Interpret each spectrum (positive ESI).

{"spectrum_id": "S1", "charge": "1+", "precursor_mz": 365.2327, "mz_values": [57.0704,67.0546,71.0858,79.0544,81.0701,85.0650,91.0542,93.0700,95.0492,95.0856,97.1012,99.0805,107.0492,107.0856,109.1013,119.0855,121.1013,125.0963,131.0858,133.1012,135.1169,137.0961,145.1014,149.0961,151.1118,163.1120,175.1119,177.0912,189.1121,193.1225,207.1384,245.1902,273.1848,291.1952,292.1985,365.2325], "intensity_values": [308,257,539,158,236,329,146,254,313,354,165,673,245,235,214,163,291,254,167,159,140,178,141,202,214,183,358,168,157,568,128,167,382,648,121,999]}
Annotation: Tentative composition C21H33O5+. This ion alone may not settle the call. Retention time: 4.1 min.

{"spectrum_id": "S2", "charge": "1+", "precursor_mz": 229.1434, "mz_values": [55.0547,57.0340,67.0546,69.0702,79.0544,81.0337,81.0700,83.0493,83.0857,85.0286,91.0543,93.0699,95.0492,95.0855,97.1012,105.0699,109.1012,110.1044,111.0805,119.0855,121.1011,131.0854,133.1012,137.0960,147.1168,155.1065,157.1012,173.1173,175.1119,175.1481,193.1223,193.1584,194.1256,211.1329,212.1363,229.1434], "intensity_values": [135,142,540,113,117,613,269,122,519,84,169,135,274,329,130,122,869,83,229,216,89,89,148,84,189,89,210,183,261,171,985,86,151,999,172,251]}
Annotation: The ion is C12H21O4+. Retention time: 4.1 min.

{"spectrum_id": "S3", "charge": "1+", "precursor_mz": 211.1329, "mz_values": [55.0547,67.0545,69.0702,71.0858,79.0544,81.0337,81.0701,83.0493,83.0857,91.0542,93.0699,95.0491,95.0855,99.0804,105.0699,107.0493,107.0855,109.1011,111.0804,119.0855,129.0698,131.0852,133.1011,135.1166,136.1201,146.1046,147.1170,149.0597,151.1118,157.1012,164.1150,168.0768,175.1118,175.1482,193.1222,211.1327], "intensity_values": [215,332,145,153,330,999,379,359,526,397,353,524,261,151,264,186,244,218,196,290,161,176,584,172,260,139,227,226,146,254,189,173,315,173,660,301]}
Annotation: The ion is C12H19O3+. Retention time: 4.2 min.

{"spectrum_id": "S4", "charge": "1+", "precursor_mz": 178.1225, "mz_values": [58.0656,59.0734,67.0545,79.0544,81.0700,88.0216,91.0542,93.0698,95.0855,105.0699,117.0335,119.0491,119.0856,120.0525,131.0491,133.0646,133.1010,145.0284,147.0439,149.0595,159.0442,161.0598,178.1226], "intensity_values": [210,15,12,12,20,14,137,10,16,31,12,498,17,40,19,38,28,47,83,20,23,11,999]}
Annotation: The ion is C11H16NO+. Retention time: 4.2 min.
Candidates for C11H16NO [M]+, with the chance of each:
  0.16 (2-formylphenyl)methyl-trimethylazanium, C[N+](C)(C)Cc1ccccc1C=O
  0.09 trimethyl(phenacyl)azanium, C[N+](C)(C)CC(=O)c1ccccc1
  0.06 (3-formylphenyl)methyl-trimethylazanium, C[N+](C)(C)Cc1cccc(C=O)c1
  0.69 not listed

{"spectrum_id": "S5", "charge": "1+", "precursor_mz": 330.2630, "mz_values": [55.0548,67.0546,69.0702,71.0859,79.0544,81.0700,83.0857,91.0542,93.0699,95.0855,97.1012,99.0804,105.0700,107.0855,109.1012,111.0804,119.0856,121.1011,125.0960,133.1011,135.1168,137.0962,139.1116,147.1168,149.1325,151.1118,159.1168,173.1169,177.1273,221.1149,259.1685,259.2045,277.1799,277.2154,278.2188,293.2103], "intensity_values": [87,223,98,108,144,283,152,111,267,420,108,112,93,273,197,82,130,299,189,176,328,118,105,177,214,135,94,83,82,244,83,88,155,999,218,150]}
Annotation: Ion C18H36NO4+, likely [M+NH4]+ of C18H32O4; structure open. Retention time: 4.3 min.

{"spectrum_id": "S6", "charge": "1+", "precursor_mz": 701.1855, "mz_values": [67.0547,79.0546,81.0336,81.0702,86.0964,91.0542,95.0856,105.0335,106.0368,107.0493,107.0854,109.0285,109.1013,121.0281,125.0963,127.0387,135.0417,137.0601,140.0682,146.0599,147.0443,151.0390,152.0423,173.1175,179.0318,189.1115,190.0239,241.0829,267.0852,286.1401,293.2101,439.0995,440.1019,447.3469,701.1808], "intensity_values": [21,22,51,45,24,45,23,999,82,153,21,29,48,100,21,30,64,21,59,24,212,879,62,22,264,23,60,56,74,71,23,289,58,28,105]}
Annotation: Not annotated. Retention time: 4.3 min.

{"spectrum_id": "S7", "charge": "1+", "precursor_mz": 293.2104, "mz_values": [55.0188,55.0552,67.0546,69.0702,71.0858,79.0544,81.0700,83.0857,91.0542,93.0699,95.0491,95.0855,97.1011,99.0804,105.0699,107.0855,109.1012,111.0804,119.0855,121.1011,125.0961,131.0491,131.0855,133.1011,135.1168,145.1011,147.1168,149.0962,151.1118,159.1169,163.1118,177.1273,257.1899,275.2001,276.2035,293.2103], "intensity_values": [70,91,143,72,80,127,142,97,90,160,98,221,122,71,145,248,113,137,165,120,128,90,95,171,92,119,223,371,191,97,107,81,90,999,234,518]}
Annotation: The ion is C18H29O3+. Likely class: Fatty Acyls. Retention time: 4.3 min.

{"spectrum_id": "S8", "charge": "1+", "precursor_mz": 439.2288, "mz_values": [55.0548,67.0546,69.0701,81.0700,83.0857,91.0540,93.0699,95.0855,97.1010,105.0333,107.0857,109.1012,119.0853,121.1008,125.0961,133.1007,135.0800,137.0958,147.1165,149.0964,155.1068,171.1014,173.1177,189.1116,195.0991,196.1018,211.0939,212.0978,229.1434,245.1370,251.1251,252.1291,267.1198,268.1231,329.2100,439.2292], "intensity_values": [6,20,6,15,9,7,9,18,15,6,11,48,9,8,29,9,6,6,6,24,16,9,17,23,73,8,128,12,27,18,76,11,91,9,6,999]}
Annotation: Fragments: 267.1198 C12H20NaO5+, 211.0939 C9H16NaO4+. Ion C21H36NaO8+, likely [M+Na]+ of C21H36O8; structure open. Retention time: 4.3 min.

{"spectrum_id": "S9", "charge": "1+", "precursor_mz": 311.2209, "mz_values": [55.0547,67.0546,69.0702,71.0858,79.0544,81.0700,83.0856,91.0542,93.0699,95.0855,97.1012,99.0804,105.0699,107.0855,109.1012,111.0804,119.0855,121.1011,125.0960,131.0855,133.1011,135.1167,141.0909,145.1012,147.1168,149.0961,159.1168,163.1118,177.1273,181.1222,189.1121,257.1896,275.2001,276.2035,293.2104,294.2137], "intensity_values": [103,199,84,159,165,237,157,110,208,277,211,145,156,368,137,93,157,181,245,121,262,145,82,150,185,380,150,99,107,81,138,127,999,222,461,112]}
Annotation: The ion is C18H31O4+. Likely class: Fatty Acyls. Retention time: 4.3 min.

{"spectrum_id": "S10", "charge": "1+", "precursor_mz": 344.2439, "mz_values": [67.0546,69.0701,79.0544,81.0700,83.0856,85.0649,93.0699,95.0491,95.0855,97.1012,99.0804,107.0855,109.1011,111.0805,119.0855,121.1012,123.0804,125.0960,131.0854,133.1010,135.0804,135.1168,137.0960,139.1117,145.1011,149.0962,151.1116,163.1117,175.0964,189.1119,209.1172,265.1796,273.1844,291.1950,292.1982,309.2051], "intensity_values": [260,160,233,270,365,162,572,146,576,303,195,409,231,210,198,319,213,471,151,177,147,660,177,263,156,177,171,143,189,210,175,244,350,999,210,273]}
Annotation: Ion C18H34NO5+, likely [M+NH4]+ of C18H30O5; structure open. Retention time: 4.3 min.

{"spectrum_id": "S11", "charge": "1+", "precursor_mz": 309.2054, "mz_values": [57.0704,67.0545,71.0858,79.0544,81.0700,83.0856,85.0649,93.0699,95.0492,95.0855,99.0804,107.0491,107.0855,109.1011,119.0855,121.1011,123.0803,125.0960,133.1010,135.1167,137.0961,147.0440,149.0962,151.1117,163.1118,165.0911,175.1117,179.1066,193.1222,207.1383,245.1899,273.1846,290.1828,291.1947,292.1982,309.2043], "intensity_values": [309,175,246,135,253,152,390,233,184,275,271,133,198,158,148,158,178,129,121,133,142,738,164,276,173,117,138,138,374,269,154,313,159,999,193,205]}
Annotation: Tentative composition C18H29O4+. Co-elutes with S10, which gives this ion as a fragment: possibly formed in the source. Retention time: 4.4 min.

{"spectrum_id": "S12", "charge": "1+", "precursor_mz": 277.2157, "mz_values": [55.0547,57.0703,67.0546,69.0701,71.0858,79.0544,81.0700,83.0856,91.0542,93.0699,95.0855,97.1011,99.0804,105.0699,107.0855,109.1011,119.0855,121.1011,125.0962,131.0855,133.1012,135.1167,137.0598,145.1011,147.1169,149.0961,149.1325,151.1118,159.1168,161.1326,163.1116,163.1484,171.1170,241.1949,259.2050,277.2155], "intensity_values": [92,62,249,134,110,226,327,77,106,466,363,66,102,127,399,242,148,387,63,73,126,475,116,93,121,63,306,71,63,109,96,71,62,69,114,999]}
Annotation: Peaks explained: 135.1167 C10H15+, 107.0855 C8H11+, 93.0699 C7H9+. The ion is C18H29O2+. Likely class: Fatty Acyls. Retention time: 4.4 min.

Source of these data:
Organism: Mus musculus
Acquired on: Q Exactive
Preparation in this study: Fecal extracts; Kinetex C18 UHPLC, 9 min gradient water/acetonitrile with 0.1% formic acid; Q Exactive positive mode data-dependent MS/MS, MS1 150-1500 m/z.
Strain: C57BL/6N
Material: feces
Method: C18 UHPLC, Q Exactive, positive mode
Study: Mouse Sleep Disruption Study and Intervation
